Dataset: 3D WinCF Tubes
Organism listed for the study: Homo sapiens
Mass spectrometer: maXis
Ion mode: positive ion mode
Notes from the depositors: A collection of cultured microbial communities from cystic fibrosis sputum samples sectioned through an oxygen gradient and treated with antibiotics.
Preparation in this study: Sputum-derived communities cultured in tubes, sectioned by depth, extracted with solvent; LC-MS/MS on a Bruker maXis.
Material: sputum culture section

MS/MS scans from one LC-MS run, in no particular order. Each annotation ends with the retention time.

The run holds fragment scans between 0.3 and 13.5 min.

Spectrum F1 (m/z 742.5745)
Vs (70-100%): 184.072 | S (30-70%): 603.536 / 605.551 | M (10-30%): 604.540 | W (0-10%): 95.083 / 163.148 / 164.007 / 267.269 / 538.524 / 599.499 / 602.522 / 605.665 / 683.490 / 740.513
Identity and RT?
[M+H]+ of PC O-34:3, C42H80NO7P (rule-based lipid annotation). RT 487 s.
Peak assignments: 605.551 = C39H73O4+; 603.536 = C39H71O4+; 602.522 = C35H73NO4P+; 599.499 = C39H67O4+; 267.269 = C18H35O+; 163.148 = C12H19+

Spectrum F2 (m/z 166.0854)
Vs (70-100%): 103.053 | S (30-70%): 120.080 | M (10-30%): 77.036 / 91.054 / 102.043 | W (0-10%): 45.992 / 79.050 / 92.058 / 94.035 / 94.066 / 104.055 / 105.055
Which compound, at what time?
Formula C9H11NO2, ion [M+H]+. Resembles Phenylalanine (NC(Cc1ccccc1)C(=O)O) but not peak for peak; possibly an isomer. Belongs to Carboxylic acids and derivatives. RT 21 s.
Peak assignments: 120.080 = C8H10N+ loss of CH2O2; 103.053 = C8H7+ loss of CH5NO2; 91.054 = C7H7+ loss of C2H5NO2

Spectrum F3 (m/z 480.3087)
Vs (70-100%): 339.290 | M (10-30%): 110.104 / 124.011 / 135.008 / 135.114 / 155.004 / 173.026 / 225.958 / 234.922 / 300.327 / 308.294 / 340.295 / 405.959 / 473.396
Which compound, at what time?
[M+H]+ of LPE 18:1, C23H46NO7P (rule-based lipid annotation). The chain is known only by its carbons and double bonds. RT 411 s.
Peak assignments: 339.290 = C21H39O3+; 308.294 = C20H38NO+; 300.327 = C19H42NO+

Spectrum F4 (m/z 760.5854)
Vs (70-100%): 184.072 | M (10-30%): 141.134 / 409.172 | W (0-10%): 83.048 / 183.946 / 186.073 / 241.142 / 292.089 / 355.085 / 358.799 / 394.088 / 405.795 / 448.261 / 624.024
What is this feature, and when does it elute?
[M+H]+ of PC 34:1, C42H82NO8P (rule-based lipid annotation). Only the total of carbons and double bonds is known. RT 341 s.
Peak assignments: 241.142 = C13H21O4+; 83.048 = C5H7O+

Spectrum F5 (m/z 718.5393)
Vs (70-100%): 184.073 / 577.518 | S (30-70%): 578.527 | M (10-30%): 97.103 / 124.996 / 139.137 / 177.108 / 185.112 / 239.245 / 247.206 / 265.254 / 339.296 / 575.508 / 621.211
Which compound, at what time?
Composition C39H77NO8P+; not identified further. RT 434 s.
Peak assignments: 578.527 = C33H73NO4P+; 577.518 = C37H69O4+; 247.206 = C17H27O+

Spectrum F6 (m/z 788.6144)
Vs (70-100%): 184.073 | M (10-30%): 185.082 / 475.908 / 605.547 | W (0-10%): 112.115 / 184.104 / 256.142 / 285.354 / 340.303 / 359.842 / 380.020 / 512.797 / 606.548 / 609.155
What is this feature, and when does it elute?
phosphatidylcholine; PC 36:1; C44H86NO8P; [M+H]+. RT 808 s.
Peak assignments: 605.547 = C39H73O4+

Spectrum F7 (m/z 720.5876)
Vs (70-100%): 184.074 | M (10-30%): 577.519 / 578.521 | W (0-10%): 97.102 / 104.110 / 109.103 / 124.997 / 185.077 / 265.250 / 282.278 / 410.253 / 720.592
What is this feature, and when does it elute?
ether phosphatidylcholine; PC O-32:0; C40H82NO7P; [M+H]+. Sum composition; the individual chains are not resolved. RT 481 s.
Peak assignments: 720.592 = precursor; 578.521 = C33H73NO4P+; 577.519 = C37H69O4+; 282.278 = C18H36NO+; 265.250 = C18H33O+; 97.102 = C7H13+

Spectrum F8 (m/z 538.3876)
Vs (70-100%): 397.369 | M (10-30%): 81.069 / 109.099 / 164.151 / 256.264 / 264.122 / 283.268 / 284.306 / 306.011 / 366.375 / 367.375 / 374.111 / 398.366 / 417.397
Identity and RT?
lysophosphatidylethanolamine; LPE 22:0; C27H56NO7P; [M+H]+. The spectrum gives chain length, not branching or attachment site. RT 533 s.
Peak assignments: 397.369 = C25H49O3+; 366.375 = C24H48NO+; 256.264 = C16H34NO+; 81.069 = C6H9+

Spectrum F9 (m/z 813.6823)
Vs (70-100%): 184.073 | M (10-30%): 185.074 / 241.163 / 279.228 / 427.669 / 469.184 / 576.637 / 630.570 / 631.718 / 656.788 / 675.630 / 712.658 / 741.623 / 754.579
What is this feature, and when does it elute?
SM 42:2;O2, C47H93N2O6P, [M+H]+; sphingomyelin by its class-specific fragments. Sum composition; the individual chains are not resolved. RT 806 s.
Peak assignments: 741.623 = C43H86N2O5P+ loss of C4H8O; 712.658 = C47H86NO3+

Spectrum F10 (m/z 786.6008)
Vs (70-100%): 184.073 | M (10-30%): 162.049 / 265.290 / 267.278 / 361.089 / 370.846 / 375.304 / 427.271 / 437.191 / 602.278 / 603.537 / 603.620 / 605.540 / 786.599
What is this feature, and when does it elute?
PC 36:2, C44H84NO8P, [M+H]+; phosphatidylcholine by its class-specific fragments. Only the total of carbons and double bonds is known. RT 375 s.
Peak assignments: 786.599 = precursor; 603.537 = C39H71O4+; 265.290 = C19H37+

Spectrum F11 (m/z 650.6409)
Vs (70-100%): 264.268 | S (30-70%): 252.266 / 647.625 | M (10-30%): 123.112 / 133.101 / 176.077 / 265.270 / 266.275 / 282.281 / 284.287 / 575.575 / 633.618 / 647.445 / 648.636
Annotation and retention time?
Cer 18:1;O2/24:0, C42H83NO3, [M+H]+; ceramide by its class-specific fragments. RT 762 s.
Peak assignments: 633.618 = C42H81O3+ loss of NH3; 575.575 = C39H75O2+ loss of C3H9NO; 264.268 = C18H34N+; 252.266 = C17H34N+; 133.101 = C10H13+

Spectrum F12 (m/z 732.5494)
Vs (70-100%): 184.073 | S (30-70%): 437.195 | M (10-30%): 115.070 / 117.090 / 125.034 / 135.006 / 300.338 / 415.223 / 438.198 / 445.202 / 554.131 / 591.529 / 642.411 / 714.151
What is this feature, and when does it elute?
The ion is best explained as C40H79NO8P+. RT 372 s.
Peak assignments: 591.529 = C38H71O4+; 117.090 = C6H13O2+
